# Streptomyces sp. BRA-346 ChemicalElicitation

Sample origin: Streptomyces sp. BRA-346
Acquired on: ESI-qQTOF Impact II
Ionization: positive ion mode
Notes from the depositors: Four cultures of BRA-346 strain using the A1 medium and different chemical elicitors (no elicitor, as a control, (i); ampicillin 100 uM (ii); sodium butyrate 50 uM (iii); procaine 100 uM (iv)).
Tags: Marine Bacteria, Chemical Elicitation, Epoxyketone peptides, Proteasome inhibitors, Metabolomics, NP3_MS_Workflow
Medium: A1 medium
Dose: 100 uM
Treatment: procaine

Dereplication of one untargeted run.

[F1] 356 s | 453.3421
227.174 : 999 (C12H23N2O2+)
86.096 : 193 (C5H12N+)
228.177 : 152
154.158 : 123 (C10H20N+)
199.180 : 83 (C11H23N2O+)
182.153 : 65 (C11H20NO+)
224.103 : 45 (C10H14N3O3+)
114.091 : 43 (C6H12NO+)
Interpretation: Composition C24H45N4O4+; not identified further. Class: Carboxylic acids and derivatives.

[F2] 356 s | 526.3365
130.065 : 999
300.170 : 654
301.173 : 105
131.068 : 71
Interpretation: Unassigned.

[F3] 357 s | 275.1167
275.117 : 999 (precursor)
154.064 : 522 (C11H8N+)
181.075 : 330 (C12H9N2+)
155.062 : 84
182.078 : 54
121.065 : 40 (C8H9O+)
180.067 : 32
107.049 : 31 (C7H7O+)
145.066 : 27
153.056 : 21
Interpretation: Likely formula C18H14N2O ([M+H]+, ion C18H15N2O+).
Candidates for C18H14N2O [M+H]+, with the chance of each: Marinoquinoline D, Oc1ccc(Cc2nc3ccccc3c3cc[nH]c23)cc1, p=0.12; Oc1ccc(Cc2nccc3c2[nH]c2ccccc23)cc1 (in silico), p=0.06; none of these, p=0.82

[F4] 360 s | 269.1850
269.185 : 999 (precursor)
233.164 : 239 (C14H21N2O+)
251.174 : 182 (C14H23N2O2+)
121.076 : 178 (C7H9N2+)
213.123 : 150 (C10H17N2O3+)
122.084 : 145 (C7H10N2+•)
191.154 : 118 (C12H19N2+)
147.092 : 84 (C9H11N2+)
179.154 : 83 (C11H19N2+)
148.099 : 68 (C9H12N2+•)
135.091 : 63 (C8H11N2+)
123.090 : 55 (C7H11N2+)
134.084 : 47 (C8H10N2+•)
253.097 : 32
109.076 : 30 (C6H9N2+)
205.170 : 29 (C13H21N2+)
80.049 : 28 (C5H6N+)
234.167 : 27
94.065 : 27 (C6H8N+)
252.178 : 22
221.165 : 20 (C13H21N2O+)
203.154 : 20 (C13H19N2+)
133.076 : 19 (C8H9N2+)
108.068 : 19
146.085 : 18
211.087 : 17
207.148 : 17 (C12H19N2O+)
251.119 : 16
Interpretation: Likely formula C14H24N2O3 ([M+H]+, ion C14H25N2O3+).

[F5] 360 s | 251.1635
141.091 : 999 (C8H13O2+)
123.080 : 267 (C8H11O+)
91.054 : 230 (C7H7+)
95.085 : 189 (C7H11+)
221.153 : 161 (C14H21O2+)
105.070 : 135 (C8H9+)
79.054 : 119 (C6H7+)
251.165 : 106 (precursor)
233.154 : 104 (C15H21O2+)
119.085 : 100 (C9H11+)
203.143 : 90 (C14H19O+)
93.071 : 84 (C7H9+)
215.144 : 84 (C15H19O+)
142.094 : 77
81.070 : 68 (C6H9+)
187.148 : 67 (C14H19+)
135.080 : 66 (C9H11O+)
107.084 : 60
197.132 : 46 (C15H17+)
145.100 : 43 (C11H13+)
115.054 : 42 (C9H7+)
Interpretation: Composition C15H23O3+; not identified further.

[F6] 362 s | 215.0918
215.092 : 999 (precursor)
172.086 : 354 (C10H10N3+)
91.054 : 143 (C7H7+)
103.054 : 91 (C8H7+)
116.050 : 87 (C8H6N+)
118.065 : 76 (C8H8N+)
145.076 : 61 (C9H9N2+)
117.058 : 34
105.045 : 32 (C6H5N2+)
173.090 : 24
109.101 : 23
95.048 : 19 (C6H7O+)
104.049 : 17 (C7H6N+)
156.055 : 16 (C9H6N3+)
130.065 : 16 (C9H8N+)
Interpretation: Best ion formula, uncertain: C11H11N4O+.

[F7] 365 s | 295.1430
277.133 : 999 (C18H17N2O+)
295.143 : 266 (precursor)
91.054 : 185 (C7H7+)
248.132 : 166 (C17H16N2+•)
278.137 : 154
157.075 : 123 (C10H9N2+)
130.064 : 113 (C9H8N+)
169.077 : 96
94.052 : 76
81.045 : 74 (C4H5N2+)
249.138 : 67 (C17H17N2+)
172.097 : 63
170.085 : 61
105.033 : 58 (C7H5O+)
147.058 : 58
93.044 : 45 (C5H5N2+)
Interpretation: Likely formula C18H18N2O2 ([M+H]+, ion C18H19N2O2+).

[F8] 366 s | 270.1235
143.060 : 999 (C9H7N2+)
100.076 : 934 (C5H10NO+)
226.133 : 681 (C14H16N3+)
253.097 : 501 (C15H13N2O2+)
116.049 : 318 (C8H6N+)
167.059 : 239 (C11H7N2+)
270.122 : 221 (precursor)
121.075 : 139 (C7H9N2+)
242.129 : 138 (C14H16N3O+)
144.065 : 131
206.084 : 107 (C14H10N2+•)
211.087 : 98 (C13H11N2O+)
169.075 : 84 (C11H9N2+)
118.065 : 80 (C8H8N+)
135.092 : 80 (C8H11N2+)
89.039 : 70 (C7H5+)
91.056 : 69
227.140 : 69
235.086 : 66 (C15H11N2O+)
79.021 : 63
185.070 : 61 (C11H9N2O+)
193.079 : 59
251.120 : 59
133.100 : 58 (C10H13+)
101.080 : 52
179.156 : 52
140.049 : 51 (C10H6N+)
142.051 : 48
Interpretation: Composition C15H16N3O2+; not identified further.

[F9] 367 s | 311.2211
81.070 : 999 (C6H9+)
109.065 : 437 (C7H9O+)
91.054 : 394 (C7H7+)
93.070 : 324 (C7H9+)
133.102 : 324 (C10H13+)
105.069 : 266 (C8H9+)
101.060 : 263 (C5H9O2+)
109.101 : 261 (C8H13+)
79.053 : 215 (C6H7+)
107.086 : 198 (C8H11+)
193.121 : 157 (C12H17O2+)
147.117 : 149 (C11H15+)
147.022 : 142
151.112 : 139 (C10H15O+)
137.097 : 131
111.081 : 117 (C7H11O+)
127.077 : 111
145.099 : 109
83.049 : 106 (C5H7O+)
119.087 : 104
95.085 : 103 (C7H11+)
175.149 : 103
121.101 : 96 (C9H13+)
175.113 : 81
123.080 : 76 (C8H11O+)
167.072 : 76
233.188 : 74 (C16H25O+)
275.202 : 74
Interpretation: Composition C18H31O4+; not identified further.

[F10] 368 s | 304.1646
211.107 : 999 (C10H15N2O3+)
141.102 : 585 (C7H13N2O+)
169.096 : 383 (C8H13N2O2+)
113.107 : 231 (C6H13N2+)
85.040 : 195 (C3H5N2O+)
120.044 : 118 (C7H6NO+)
174.055 : 106 (C10H8NO2+)
146.059 : 104 (C9H8NO+)
132.044 : 94 (C8H6NO+)
86.096 : 87 (C5H12N+)
212.110 : 74
94.065 : 41 (C6H8N+)
Interpretation: Likely formula C16H21N3O3 ([M+H]+, ion C16H22N3O3+).
Candidates for C16H21N3O3 [M+H]+, with the chance of each: CC(C)CC1NC(=O)C(CC(=O)Nc2ccccc2)NC1=O (in silico), p=0.16; none of these, p=0.84

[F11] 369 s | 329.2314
81.070 : 999 (C6H9+)
133.101 : 533 (C10H13+)
109.065 : 354 (C7H9O+)
105.070 : 352 (C8H9+)
93.069 : 254 (C7H9+)
101.060 : 251 (C5H9O2+)
151.111 : 240 (C10H15O+)
107.086 : 214 (C8H11+)
109.101 : 205 (C8H13+)
121.101 : 204 (C9H13+)
91.054 : 182 (C7H7+)
119.085 : 182 (C9H11+)
147.116 : 171 (C11H15+)
79.054 : 171 (C6H7+)
175.110 : 167 (C12H15O+)
127.075 : 152 (C7H11O2+)
233.190 : 148 (C16H25O+)
193.121 : 133
95.085 : 116 (C7H11+)
215.179 : 115 (C16H23+)
275.200 : 112 (C18H27O2+)
111.079 : 103 (C7H11O+)
131.084 : 96 (C10H11+)
149.095 : 95 (C10H13O+)
293.210 : 95 (C18H29O3+)
99.080 : 87 (C6H11O+)
149.132 : 70 (C11H17+)
175.148 : 69 (C13H19+)
Interpretation: Composition C18H33O5+; not identified further. This ion alone may not settle the call.

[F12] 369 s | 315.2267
102.091 : 999 (C5H12NO+)
279.206 : 533 (C16H27N2O2+)
140.070 : 339 (C7H10NO2+)
123.116 : 203 (C9H15+)
297.216 : 176 (C16H29N2O3+)
84.081 : 120 (C5H10N+)
153.101 : 108 (C8H13N2O+)
158.081 : 107 (C7H12NO3+)
81.070 : 79 (C6H9+)
140.143 : 72 (C9H18N+)
209.164 : 65 (C12H21N2O+)
280.209 : 64
130.086 : 63 (C6H12NO2+)
141.126 : 55 (C9H17O+)
227.173 : 54 (C12H23N2O2+)
157.097 : 40 (C7H13N2O2+)
Interpretation: Likely formula C16H30N2O4 ([M+H]+, ion C16H31N2O4+).

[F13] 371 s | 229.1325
229.133 : 999 (precursor)
122.084 : 483 (C7H10N2+•)
107.049 : 364 (C7H7O+)
123.091 : 238 (C7H11N2+)
121.076 : 211 (C7H9N2+)
80.049 : 43 (C5H6N+)
105.045 : 26 (C6H5N2+)
135.092 : 22 (C8H11N2+)
Interpretation: Likely formula C14H16N2O ([M+H]+, ion C14H17N2O+).

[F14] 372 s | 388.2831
370.273 : 999 (C24H36NO2+)
352.261 : 345 (C24H34NO+)
100.075 : 279 (C5H10NO+)
371.276 : 254
335.234 : 206 (C24H31O+)
353.246 : 149 (C24H33O2+)
197.132 : 102 (C15H17+)
388.283 : 77 (precursor)
105.070 : 67 (C8H9+)
157.100 : 65 (C12H13+)
143.085 : 62 (C11H11+)
93.070 : 60 (C7H9+)
183.116 : 56 (C14H15+)
95.085 : 54 (C7H11+)
169.101 : 53 (C13H13+)
145.101 : 51 (C11H13+)
107.086 : 48 (C8H11+)
91.054 : 45 (C7H7+)
159.118 : 42
Interpretation: Composition C24H38NO3+; not identified further.

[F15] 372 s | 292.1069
292.107 : 999 (precursor)
274.096 : 353 (C17H12N3O+)
132.044 : 288 (C8H6NO+)
160.063 : 235 (C9H8N2O+•)
161.069 : 208 (C9H9N2O+)
120.044 : 187 (C7H6NO+)
146.059 : 123 (C9H8NO+)
264.112 : 87 (C16H14N3O+)
247.086 : 76 (C16H11N2O+)
104.049 : 63 (C7H6N+)
275.099 : 52
128.049 : 51 (C9H6N+)
147.056 : 50 (C8H7N2O+)
118.066 : 47 (C8H8N+)
144.043 : 42 (C9H6NO+)
92.050 : 31 (C6H6N+)
116.050 : 26 (C8H6N+)
95.049 : 25 (C6H7O+)
132.067 : 24
218.083 : 23
133.048 : 19
91.054 : 19 (C7H7+)
105.069 : 19 (C8H9+)
92.026 : 19
199.050 : 18 (C11H7N2O2+)
219.091 : 18 (C15H11N2+)
105.033 : 18 (C7H5O+)
129.054 : 17
Interpretation: Likely formula C17H13N3O2 ([M+H]+, ion C17H14N3O2+).
Candidates for C17H13N3O2 [M+H]+, with the chance of each: O=C1Nc2ccccc2C1Cc1nc2ccccc2c(=O)[nH]1 (in silico), p=0.13; O=c1c2ccccc2nc2n1C1Nc3ccccc3C1(O)C2, p=0.08; none of these, p=0.79

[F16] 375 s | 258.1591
120.080 : 999 (C8H10N+)
199.122 : 731 (C13H15N2+)
188.143 : 427 (C13H18N+)
86.097 : 382 (C5H12N+)
103.054 : 330 (C8H7+)
258.161 : 217 (precursor)
91.054 : 158 (C7H7+)
233.165 : 153
85.039 : 114 (C3H5N2O+)
105.069 : 99 (C8H9+)
171.091 : 96 (C11H11N2+)
224.068 : 96
79.021 : 91
157.075 : 78 (C10H9N2+)
130.064 : 76 (C9H8N+)
152.967 : 71
114.090 : 69 (C6H12NO+)
240.148 : 56 (C15H18N3+)
196.954 : 56
184.099 : 55
200.126 : 52
172.097 : 50
113.035 : 46
200.070 : 46
170.103 : 45
92.056 : 41
168.961 : 41
Interpretation: Likely formula C15H19N3O ([M+H]+, ion C15H20N3O+).

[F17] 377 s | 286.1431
121.064 : 999 (C8H9O+)
103.054 : 191 (C8H7+)
91.054 : 122 (C7H7+)
93.069 : 80 (C7H9+)
122.067 : 56
105.044 : 52
138.091 : 51 (C8H12NO+)
164.070 : 46 (C9H10NO2+)
Interpretation: Composition C17H20NO3+; not identified further.

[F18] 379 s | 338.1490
245.091 : 999 (C13H13N2O3+)
91.054 : 799 (C7H7+)
203.080 : 454 (C11H11N2O2+)
130.065 : 178 (C9H8N+)
175.086 : 166 (C10H11N2O+)
120.080 : 115 (C8H10N+)
174.054 : 92 (C10H8NO2+)
146.059 : 77 (C9H8NO+)
132.044 : 75 (C8H6NO+)
157.076 : 63 (C10H9N2+)
79.022 : 62
246.093 : 60
120.044 : 55 (C7H6NO+)
Interpretation: Likely formula C19H19N3O3 ([M+H]+, ion C19H20N3O3+).

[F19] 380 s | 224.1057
105.033 : 999 (C7H5O+)
95.049 : 128 (C6H7O+)
96.044 : 111 (C5H6NO+)
106.037 : 63
Interpretation: Composition C15H14NO+; not identified further.

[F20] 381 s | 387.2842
333.252 : 999 (C20H33N2O2+)
351.263 : 760 (C20H35N2O3+)
102.091 : 670 (C5H12NO+)
334.256 : 189
369.273 : 177 (C20H37N2O4+)
352.267 : 139
212.127 : 113 (C11H18NO3+)
84.081 : 112 (C5H10N+)
97.100 : 105 (C7H13+)
123.117 : 100 (C9H15+)
158.153 : 90 (C9H20NO+)
81.069 : 70 (C6H9+)
227.175 : 70 (C12H23N2O2+)
125.096 : 58 (C8H13O+)
140.143 : 56 (C9H18N+)
87.055 : 46 (C3H7N2O+)
153.102 : 44 (C8H13N2O+)
194.118 : 42 (C11H16NO2+)
Interpretation: Likely formula C20H38N2O5 ([M+H]+, ion C20H39N2O5+). Class: Carboxylic acids and derivatives.

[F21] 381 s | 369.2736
102.091 : 999 (C5H12NO+)
333.253 : 750 (C20H33N2O2+)
351.264 : 454 (C20H35N2O3+)
84.081 : 190 (C5H10N+)
97.101 : 168 (C7H13+)
125.095 : 166 (C8H13O+)
123.118 : 139
209.164 : 138 (C12H21N2O+)
144.138 : 136 (C8H18NO+)
95.086 : 118 (C7H11+)
81.070 : 115 (C6H9+)
153.104 : 92
171.112 : 91 (C8H15N2O2+)
194.115 : 85
352.259 : 75
334.253 : 74
369.276 : 70 (precursor)
97.040 : 68 (C4H5N2O+)
140.143 : 68 (C9H18N+)
87.054 : 66 (C3H7N2O+)
60.044 : 63 (C2H6NO+)
112.076 : 57 (C6H10NO+)
83.085 : 55 (C6H11+)
212.129 : 53
353.254 : 53
79.054 : 51 (C6H7+)
105.068 : 48
215.955 : 45
Interpretation: Composition C20H37N2O4+; not identified further. Co-elutes with F20, which gives this ion as a fragment: possibly formed in the source.

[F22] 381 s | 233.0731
174.037 : 999 (C10H8NS+)
134.018 : 300 (C8H6S+•)
147.026 : 149 (C9H7S+)
103.054 : 94 (C8H7+)
175.039 : 75
Interpretation: Likely formula C12H12N2OS ([M+H]+, ion C12H13N2OS+).
Candidates for C12H12N2OS [M+H]+, with the chance of each: CC(=O)NCc1ncc(-c2ccccc2)s1 (in silico), p=0.16; none of these, p=0.84
